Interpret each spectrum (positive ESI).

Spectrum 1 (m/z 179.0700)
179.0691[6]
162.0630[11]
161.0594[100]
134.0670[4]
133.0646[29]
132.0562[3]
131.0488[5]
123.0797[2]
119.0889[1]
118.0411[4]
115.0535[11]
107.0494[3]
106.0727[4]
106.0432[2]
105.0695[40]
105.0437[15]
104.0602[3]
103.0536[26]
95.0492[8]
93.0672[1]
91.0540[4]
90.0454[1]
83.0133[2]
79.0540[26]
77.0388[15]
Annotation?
Ion formula C10H11O3+; adduct and structure open. (p = 1.00). Retention 3.0 min.
Annotated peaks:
179.0691: precursor
161.0594: C10H9O2+
133.0646: C9H9O+
131.0488: C9H7O+
115.0535: C9H7+
105.0695: C8H9+
103.0536: C8H7+
95.0492: C6H7O+
91.0540: C7H7+
79.0540: C6H7+
77.0388: C6H5+

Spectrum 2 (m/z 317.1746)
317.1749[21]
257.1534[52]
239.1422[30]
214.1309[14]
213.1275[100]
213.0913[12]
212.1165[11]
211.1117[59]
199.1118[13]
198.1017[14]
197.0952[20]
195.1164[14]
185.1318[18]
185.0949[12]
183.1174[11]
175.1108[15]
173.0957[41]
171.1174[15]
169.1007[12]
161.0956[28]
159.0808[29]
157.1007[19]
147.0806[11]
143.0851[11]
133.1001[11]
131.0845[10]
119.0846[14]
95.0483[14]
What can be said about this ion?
Ion formula C19H25O4+; adduct and structure open. (p = 0.99). Retention 3.4 min.
Annotated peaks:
317.1749: precursor
257.1534: C17H21O2+
239.1422: C17H19O+
213.1275: C15H17O+
213.0913: C14H13O2+
211.1117: C15H15O+
199.1118: C14H15O+
197.0952: C14H13O+
195.1164: C15H15+
185.1318: C14H17+
185.0949: C13H13O+
183.1174: C14H15+
175.1108: C12H15O+
173.0957: C12H13O+
171.1174: C13H15+
169.1007: C13H13+
161.0956: C11H13O+
159.0808: C11H11O+
157.1007: C12H13+
147.0806: C10H11O+
143.0851: C11H11+
133.1001: C10H13+
131.0845: C10H11+
119.0846: C9H11+
95.0483: C6H7O+

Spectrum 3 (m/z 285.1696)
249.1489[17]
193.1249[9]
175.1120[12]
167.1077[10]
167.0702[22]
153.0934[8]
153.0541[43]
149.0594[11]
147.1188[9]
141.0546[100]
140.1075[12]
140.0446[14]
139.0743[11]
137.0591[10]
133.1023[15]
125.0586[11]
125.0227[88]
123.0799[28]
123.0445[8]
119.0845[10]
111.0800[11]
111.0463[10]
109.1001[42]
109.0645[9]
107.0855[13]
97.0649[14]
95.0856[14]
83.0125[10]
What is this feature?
Likely formula C15H24O5 ([M+H]+, ion C15H25O5+). (p = 0.99). Retention 3.5 min.
Candidates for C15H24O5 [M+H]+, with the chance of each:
13% 6-(2,9-dihydroxynonyl)-4-hydroxy-3-methyl-2H-pyran-2-one, Cc1c(O)cc(CC(O)CCCCCCCO)oc1=O
5% CCCCCC(O)CC(O)Cc1cc(O)c(C)c(=O)o1 (in silico)
82% none of these
Annotated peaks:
249.1489: C15H21O3+
175.1120: C12H15O+
167.0702: C9H11O3+
153.0541: C8H9O3+
149.0594: C9H9O2+
141.0546: C7H9O3+
139.0743: C8H11O2+
137.0591: C8H9O2+
125.0586: C7H9O2+
125.0227: C6H5O3+
123.0445: C7H7O2+
119.0845: C9H11+
111.0800: C7H11O+
109.1001: C8H13+
109.0645: C7H9O+
107.0855: C8H11+
97.0649: C6H9O+
95.0856: C7H11+
83.0125: C4H3O2+

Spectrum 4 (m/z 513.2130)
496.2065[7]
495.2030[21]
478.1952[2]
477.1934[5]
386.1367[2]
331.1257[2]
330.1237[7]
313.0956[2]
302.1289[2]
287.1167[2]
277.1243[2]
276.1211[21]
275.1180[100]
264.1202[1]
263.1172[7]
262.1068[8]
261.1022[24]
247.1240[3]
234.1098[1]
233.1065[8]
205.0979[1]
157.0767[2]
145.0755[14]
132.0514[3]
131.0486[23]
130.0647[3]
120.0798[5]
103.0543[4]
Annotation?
Likely formula C29H28N4O5 ([M+H]+, ion C29H29N4O5+). Likely class: Carboxylic acids and derivatives. (p = 0.99). Retention 3.8 min.
Annotated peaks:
495.2030: C29H27N4O4+
477.1934: C29H25N4O3+
330.1237: C20H16N3O2+
275.1180: C18H15N2O+
263.1172: C17H15N2O+
261.1022: C17H13N2O+
233.1065: C16H13N2+
145.0755: C9H9N2+
131.0486: C9H7O+
120.0798: C8H10N+

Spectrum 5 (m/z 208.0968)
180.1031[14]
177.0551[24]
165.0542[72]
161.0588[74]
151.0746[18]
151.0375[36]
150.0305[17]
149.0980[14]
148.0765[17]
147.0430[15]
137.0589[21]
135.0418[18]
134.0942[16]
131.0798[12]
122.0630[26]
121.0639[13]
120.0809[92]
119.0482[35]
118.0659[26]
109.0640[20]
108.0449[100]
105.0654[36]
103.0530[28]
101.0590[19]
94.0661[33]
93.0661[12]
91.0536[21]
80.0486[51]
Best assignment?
Ion formula C11H14NO3+; adduct and structure open. (p = 0.98). Retention 2.6 min.
Annotated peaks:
177.0551: C10H9O3+
165.0542: C9H9O3+
161.0588: C10H9O2+
151.0746: C9H11O2+
150.0305: C8H6O3+•
147.0430: C9H7O2+
137.0589: C8H9O2+
121.0639: C8H9O+
120.0809: C8H10N+
119.0482: C8H7O+
109.0640: C7H9O+
108.0449: C6H6NO+
103.0530: C8H7+
101.0590: C5H9O2+
91.0536: C7H7+
80.0486: C5H6N+

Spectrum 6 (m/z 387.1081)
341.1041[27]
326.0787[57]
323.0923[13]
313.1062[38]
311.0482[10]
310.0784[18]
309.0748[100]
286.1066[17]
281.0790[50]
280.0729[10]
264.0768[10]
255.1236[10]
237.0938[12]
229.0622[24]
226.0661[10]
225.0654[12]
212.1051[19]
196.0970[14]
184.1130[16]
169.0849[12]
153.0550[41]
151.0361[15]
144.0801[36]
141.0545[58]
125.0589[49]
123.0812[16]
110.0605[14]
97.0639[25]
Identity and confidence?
Ion formula C20H19O8+; adduct and structure open. (p = 0.96). Retention 3.1 min.
Annotated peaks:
326.0787: C18H14O6+•
323.0923: C19H15O5+
313.1062: C18H17O5+
309.0748: C18H13O5+
281.0790: C17H13O4+
264.0768: C17H12O3+•
169.0849: C9H13O3+
153.0550: C8H9O3+
141.0545: C7H9O3+
125.0589: C7H9O2+
97.0639: C6H9O+

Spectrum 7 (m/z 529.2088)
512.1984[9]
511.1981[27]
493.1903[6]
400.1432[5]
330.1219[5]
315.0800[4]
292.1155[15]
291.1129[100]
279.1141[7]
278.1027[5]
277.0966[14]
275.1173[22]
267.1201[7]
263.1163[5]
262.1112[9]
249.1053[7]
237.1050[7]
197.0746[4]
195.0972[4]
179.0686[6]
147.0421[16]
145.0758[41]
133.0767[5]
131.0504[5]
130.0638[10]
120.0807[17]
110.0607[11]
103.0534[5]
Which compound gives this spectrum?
Likely formula C29H28N4O6 ([M+H]+, ion C29H29N4O6+). Likely class: Carboxylic acids and derivatives. (p = 0.93). Retention 3.6 min.
Annotated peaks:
511.1981: C29H27N4O5+
400.1432: C27H18N3O+
330.1219: C20H16N3O2+
291.1129: C18H15N2O2+
277.0966: C17H13N2O2+
275.1173: C18H15N2O+
263.1163: C17H15N2O+
195.0972: C6H15N2O5+
147.0421: C7H5N3O+•
145.0758: C9H9N2+
130.0638: C9H8N+
120.0807: C8H10N+
110.0607: C6H8NO+
103.0534: C8H7+

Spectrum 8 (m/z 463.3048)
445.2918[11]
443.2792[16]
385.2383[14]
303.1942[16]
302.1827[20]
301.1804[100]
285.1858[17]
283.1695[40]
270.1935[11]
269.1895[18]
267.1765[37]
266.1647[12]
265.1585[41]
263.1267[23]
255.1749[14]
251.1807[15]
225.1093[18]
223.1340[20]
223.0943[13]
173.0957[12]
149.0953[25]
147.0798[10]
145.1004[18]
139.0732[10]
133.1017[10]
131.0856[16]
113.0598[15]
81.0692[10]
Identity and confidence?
Ion formula C27H43O6+; adduct and structure open. (p = 0.97). Retention 3.6 min.
Candidates, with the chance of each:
21% 25S-Inokosterone, CC(CO)CCC(O)C(C)(O)C1CCC2(O)C3=CC(=O)C4CC(O)C(O)CC4(C)C3CCC12C as [M+H-H2O]+
7% CC(C)(O)CCC(O)C(C)(O)C1CCC2(C)C1=CCC1C2=CC(=O)C2CC(O)C(O)CC21C as [M+H]+
7% CC(CO)CCC(O)C(C)(O)C1CCC2(C)C1=CCC1C2=CC(=O)C2CC(O)C(O)CC21C as [M+H]+
65% none of these
Annotated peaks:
445.2918: C27H41O5+
385.2383: C24H33O4+
303.1942: C19H27O3+
301.1804: C19H25O3+
285.1858: C19H25O2+
269.1895: C19H25O+
263.1267: C15H19O4+
255.1749: C18H23O+
173.0957: C12H13O+
149.0953: C10H13O+
147.0798: C10H11O+
145.1004: C11H13+
133.1017: C10H13+
131.0856: C10H11+
113.0598: C6H9O2+
81.0692: C6H9+

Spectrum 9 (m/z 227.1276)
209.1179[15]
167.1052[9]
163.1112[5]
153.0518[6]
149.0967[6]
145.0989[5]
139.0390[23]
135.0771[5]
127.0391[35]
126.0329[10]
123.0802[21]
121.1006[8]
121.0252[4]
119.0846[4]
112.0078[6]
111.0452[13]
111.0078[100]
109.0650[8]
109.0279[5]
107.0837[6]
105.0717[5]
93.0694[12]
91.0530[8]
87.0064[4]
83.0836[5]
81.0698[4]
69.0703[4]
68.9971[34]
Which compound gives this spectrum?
Ion formula C12H19O4+; adduct and structure open. (p = 0.99). Retention 3.5 min.
Annotated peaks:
163.1112: C11H15O+
139.0390: C7H7O3+
127.0391: C6H7O3+
121.1006: C9H13+
111.0078: C5H3O3+
109.0650: C7H9O+
109.0279: C6H5O2+
93.0694: C7H9+
81.0698: C6H9+
69.0703: C5H9+
68.9971: C3HO2+

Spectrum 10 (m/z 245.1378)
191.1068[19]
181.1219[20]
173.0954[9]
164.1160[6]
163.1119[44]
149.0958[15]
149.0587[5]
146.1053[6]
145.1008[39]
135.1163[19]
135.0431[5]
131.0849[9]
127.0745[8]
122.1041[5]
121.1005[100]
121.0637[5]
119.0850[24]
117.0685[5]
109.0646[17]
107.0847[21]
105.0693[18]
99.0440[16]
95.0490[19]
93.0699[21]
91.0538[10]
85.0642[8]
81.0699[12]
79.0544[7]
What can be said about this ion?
Ion formula probably C12H21O5+. (p = 0.89). Retention 3.1 min.
Annotated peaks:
191.1068: C12H15O2+
181.1219: C11H17O2+
173.0954: C12H13O+
163.1119: C11H15O+
149.0958: C10H13O+
149.0587: C9H9O2+
145.1008: C11H13+
135.1163: C10H15+
131.0849: C10H11+
127.0745: C7H11O2+
121.1005: C9H13+
121.0637: C8H9O+
119.0850: C9H11+
109.0646: C7H9O+
107.0847: C8H11+
105.0693: C8H9+
99.0440: C5H7O2+
95.0490: C6H7O+
93.0699: C7H9+
91.0538: C7H7+
85.0642: C5H9O+
81.0699: C6H9+
79.0544: C6H7+

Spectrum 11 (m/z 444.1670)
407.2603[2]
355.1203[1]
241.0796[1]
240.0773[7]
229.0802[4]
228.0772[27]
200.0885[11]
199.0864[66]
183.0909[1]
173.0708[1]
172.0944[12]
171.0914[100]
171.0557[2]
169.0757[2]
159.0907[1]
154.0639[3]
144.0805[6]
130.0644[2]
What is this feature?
[M+H]+ of BRD-K35234321-001-01-9 (C24H21N5O4); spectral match. CC1C(=O)N2c3ccccc3C3(O)CC4C(=O)NC(C)(c5nc6ccccc6c(=O)n54)N1C23 No standard was run, so an isomer is possible. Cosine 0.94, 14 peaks. Retention 3.8 min.
Annotated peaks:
199.0864: C12H11N2O+
183.0909: C12H11N2+
173.0708: C10H9N2O+
171.0914: C11H11N2+
171.0557: C10H7N2O+
169.0757: C11H9N2+
159.0907: C10H11N2+
154.0639: C11H8N+
144.0805: C10H10N+
130.0644: C9H8N+

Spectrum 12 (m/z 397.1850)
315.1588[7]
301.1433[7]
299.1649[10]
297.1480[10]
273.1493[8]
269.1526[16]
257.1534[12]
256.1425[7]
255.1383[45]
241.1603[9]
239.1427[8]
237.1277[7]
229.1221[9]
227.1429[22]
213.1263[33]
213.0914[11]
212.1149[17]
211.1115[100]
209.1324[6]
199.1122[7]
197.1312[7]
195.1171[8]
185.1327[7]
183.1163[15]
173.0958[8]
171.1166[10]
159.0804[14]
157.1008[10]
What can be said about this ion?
Likely formula C20H28O8 ([M+H]+, ion C20H29O8+). (p = 0.99). Retention 3.4 min.
Annotated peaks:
315.1588: C19H23O4+
301.1433: C18H21O4+
299.1649: C19H23O3+
297.1480: C19H21O3+
273.1493: C17H21O3+
269.1526: C18H21O2+
257.1534: C17H21O2+
255.1383: C17H19O2+
239.1427: C17H19O+
237.1277: C17H17O+
229.1221: C15H17O2+
227.1429: C16H19O+
213.1263: C15H17O+
213.0914: C14H13O2+
211.1115: C15H15O+
209.1324: C16H17+
199.1122: C14H15O+
197.1312: C15H17+
195.1171: C15H15+
185.1327: C14H17+
183.1163: C14H15+
173.0958: C12H13O+
171.1166: C13H15+
159.0804: C11H11O+
157.1008: C12H13+

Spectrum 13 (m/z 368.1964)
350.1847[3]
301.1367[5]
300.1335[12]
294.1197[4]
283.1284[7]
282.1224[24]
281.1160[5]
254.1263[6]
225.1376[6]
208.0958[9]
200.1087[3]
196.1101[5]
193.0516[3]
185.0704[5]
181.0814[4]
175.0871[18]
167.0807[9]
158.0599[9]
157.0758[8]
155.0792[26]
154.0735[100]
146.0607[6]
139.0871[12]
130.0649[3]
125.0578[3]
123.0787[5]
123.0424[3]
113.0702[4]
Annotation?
Ion formula C21H26N3O3+; adduct and structure open. (p = 0.99). Retention 3.6 min.
Annotated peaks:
300.1335: C16H18N3O3+
282.1224: C16H16N3O2+
281.1160: C18H17O3+
225.1376: C15H17N2+
208.0958: C11H14NO3+
185.0704: C11H9N2O+
175.0871: C10H11N2O+
167.0807: C8H11N2O2+
158.0599: C10H8NO+
157.0758: C10H9N2+
154.0735: C7H10N2O2+•
139.0871: C7H11N2O+

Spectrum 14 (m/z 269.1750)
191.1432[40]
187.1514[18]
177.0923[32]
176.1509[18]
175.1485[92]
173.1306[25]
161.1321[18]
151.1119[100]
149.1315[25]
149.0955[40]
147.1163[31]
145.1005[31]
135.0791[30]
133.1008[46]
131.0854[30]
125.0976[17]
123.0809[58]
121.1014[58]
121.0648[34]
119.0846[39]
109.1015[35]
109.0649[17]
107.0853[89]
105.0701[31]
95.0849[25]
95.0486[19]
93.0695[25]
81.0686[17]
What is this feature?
Likely formula C15H24O4 ([M+H]+, ion C15H25O4+). (p = 0.91). Retention 3.3 min.
Annotated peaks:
191.1432: C13H19O+
175.1485: C13H19+
161.1321: C12H17+
151.1119: C10H15O+
149.1315: C11H17+
149.0955: C10H13O+
147.1163: C11H15+
145.1005: C11H13+
135.0791: C9H11O+
133.1008: C10H13+
131.0854: C10H11+
121.1014: C9H13+
121.0648: C8H9O+
119.0846: C9H11+
109.1015: C8H13+
109.0649: C7H9O+
107.0853: C8H11+
105.0701: C8H9+
95.0849: C7H11+
95.0486: C6H7O+
93.0695: C7H9+

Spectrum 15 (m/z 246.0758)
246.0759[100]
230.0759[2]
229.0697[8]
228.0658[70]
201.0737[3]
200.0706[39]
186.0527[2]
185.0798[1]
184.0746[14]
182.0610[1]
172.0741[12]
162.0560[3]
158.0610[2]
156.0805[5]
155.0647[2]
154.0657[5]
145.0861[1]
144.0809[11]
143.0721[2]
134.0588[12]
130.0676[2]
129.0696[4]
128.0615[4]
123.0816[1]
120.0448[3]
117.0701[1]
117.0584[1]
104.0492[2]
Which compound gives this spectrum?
Likely formula C13H11NO4 ([M+H]+, ion C13H12NO4+). (p = 0.99). Retention 2.8 min.
Annotated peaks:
246.0759: precursor
228.0658: C13H10NO3+
200.0706: C12H10NO2+
184.0746: C12H10NO+
156.0805: C11H10N+
154.0657: C11H8N+
144.0809: C10H10N+
134.0588: C8H8NO+
129.0696: C10H9+
120.0448: C7H6NO+

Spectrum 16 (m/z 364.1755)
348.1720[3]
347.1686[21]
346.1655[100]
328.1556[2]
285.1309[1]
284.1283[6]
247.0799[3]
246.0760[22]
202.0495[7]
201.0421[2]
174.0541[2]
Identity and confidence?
Ion formula probably C19H26NO6+. (p = 0.82). Retention 3.7 min.
Candidates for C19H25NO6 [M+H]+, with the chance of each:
10% longanine, COc1ccc2c(c1O)C13CCN(C)C14CC2OC4(O)C(OC)C(O)C3
90% none of these
Annotated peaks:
346.1655: C19H24NO5+
284.1283: C17H18NO3+
246.0760: C13H12NO4+
202.0495: C11H8NO3+

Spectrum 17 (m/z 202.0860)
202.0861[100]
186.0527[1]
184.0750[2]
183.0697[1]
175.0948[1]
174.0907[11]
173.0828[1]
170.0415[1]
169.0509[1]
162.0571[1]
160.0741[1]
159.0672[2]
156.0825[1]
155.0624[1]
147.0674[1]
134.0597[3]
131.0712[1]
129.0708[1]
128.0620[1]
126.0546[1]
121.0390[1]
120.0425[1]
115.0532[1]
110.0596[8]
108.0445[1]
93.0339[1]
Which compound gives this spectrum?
Ion formula probably C12H12NO2+. (p = 0.86). Retention 2.4 min.
Annotated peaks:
202.0861: precursor
184.0750: C12H10NO+
174.0907: C11H12NO+
173.0828: C11H11NO+•
159.0672: C10H9NO+•
147.0674: C9H9NO+•
134.0597: C8H8NO+
126.0546: C6H8NO2+
115.0532: C9H7+
110.0596: C6H8NO+
108.0445: C6H6NO+
93.0339: C6H5O+

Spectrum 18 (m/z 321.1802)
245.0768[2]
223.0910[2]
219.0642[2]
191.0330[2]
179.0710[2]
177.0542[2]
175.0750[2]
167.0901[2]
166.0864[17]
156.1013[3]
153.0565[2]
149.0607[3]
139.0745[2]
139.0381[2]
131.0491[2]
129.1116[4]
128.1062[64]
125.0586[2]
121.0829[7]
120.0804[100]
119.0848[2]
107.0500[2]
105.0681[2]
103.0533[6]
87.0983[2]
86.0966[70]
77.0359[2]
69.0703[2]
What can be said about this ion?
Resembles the [M+H]+ spectrum of Valylphenylalanine (CC(C)C(N)C(=O)NC(Cc1ccccc1)C(=O)O, m/z 265.1547); the precursor differs by +C3H4O. Likely C17H24N2O4, observed as [M+H]+. The formula is firmer than the structure. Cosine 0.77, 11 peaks. Retention 3.5 min.
Annotated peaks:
166.0864: C9H12NO2+
131.0491: C9H7O+
128.1062: C7H14NO+
120.0804: C8H10N+
103.0533: C8H7+

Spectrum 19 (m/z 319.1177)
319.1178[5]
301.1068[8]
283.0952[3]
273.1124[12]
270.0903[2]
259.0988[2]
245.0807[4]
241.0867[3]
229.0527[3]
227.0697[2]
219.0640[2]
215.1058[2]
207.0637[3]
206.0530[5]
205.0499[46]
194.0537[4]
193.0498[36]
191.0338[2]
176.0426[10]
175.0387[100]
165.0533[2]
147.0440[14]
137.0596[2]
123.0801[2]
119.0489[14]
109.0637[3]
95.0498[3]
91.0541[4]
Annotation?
Likely formula C17H18O6 ([M+H]+, ion C17H19O6+). (p = 0.77). Retention 3.7 min.
Candidates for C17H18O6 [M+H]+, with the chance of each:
10% CC(=CCc1c(O)c2c(c(C)c1C=O)COC2=O)CCC(=O)O
90% none of these
Annotated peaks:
319.1178: precursor
301.1068: C17H17O5+
273.1124: C16H17O4+
205.0499: C11H9O4+
193.0498: C10H9O4+
175.0387: C10H7O3+
147.0440: C9H7O2+
119.0489: C8H7O+
91.0541: C7H7+

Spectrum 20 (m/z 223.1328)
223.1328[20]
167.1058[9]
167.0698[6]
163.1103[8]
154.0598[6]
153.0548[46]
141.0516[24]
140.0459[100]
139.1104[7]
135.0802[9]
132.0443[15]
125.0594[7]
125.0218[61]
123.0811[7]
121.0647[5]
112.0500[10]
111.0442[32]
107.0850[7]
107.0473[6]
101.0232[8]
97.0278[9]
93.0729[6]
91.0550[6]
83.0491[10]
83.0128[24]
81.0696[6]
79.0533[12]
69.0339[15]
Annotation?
Ion formula C13H19O3+; adduct and structure open. (p = 0.94). Retention 3.6 min.
Annotated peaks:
223.1328: precursor
167.1058: C10H15O2+
167.0698: C9H11O3+
163.1103: C11H15O+
153.0548: C8H9O3+
140.0459: C7H8O3+•
135.0802: C9H11O+
125.0594: C7H9O2+
121.0647: C8H9O+
111.0442: C6H7O2+
107.0850: C8H11+
101.0232: C4H5O3+
97.0278: C5H5O2+
91.0550: C7H7+
83.0491: C5H7O+
83.0128: C4H3O2+
81.0696: C6H9+
79.0533: C6H7+
69.0339: C4H5O+

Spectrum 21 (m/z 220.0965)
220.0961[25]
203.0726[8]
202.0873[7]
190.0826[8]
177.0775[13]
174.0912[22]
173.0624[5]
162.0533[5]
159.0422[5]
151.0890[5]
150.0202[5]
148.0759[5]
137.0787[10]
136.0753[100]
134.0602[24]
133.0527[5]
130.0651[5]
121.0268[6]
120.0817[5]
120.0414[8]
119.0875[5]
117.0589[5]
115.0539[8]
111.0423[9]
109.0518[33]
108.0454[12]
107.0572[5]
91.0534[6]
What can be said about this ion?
Ion formula C12H14NO3+; adduct and structure open. (p = 1.00). Retention 3.1 min.
Annotated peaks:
220.0961: precursor
177.0775: C10H11NO2+•
174.0912: C11H12NO+
148.0759: C9H10NO+
136.0753: C8H10NO+
134.0602: C8H8NO+
130.0651: C9H8N+
115.0539: C9H7+
109.0518: C6H7NO+•
91.0534: C7H7+

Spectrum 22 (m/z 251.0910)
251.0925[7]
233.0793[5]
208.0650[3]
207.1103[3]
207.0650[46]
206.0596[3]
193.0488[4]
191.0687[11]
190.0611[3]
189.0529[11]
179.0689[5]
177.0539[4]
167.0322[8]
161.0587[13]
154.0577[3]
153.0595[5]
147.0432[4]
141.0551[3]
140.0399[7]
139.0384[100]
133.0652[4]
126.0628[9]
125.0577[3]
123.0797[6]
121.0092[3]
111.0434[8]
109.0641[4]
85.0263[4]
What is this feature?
Ion formula C13H15O5+; adduct and structure open. (p = 0.94). Retention 2.7 min.
Candidates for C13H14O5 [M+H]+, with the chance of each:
19% 2-(2'-hydroxypropyl)-5-methyl-7,8-dihydroxy-chromone, Cc1cc(O)c(O)c2oc(CC(C)O)cc(=O)c12
81% none of these
Annotated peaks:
251.0925: precursor
233.0793: C13H13O4+
207.0650: C11H11O4+
179.0689: C10H11O3+
161.0587: C10H9O2+
147.0432: C9H7O2+
139.0384: C7H7O3+
133.0652: C9H9O+
111.0434: C6H7O2+

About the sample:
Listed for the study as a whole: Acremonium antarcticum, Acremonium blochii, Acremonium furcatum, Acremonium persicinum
Acquired on: impact HD
Preparation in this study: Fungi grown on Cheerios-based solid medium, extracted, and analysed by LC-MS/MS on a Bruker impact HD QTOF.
Sample: material: fungal culture extract; medium: Cheerios-based medium
Dataset: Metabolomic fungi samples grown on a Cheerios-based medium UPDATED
Keywords: Metabolomic, fungi, Microbes, Cheerios
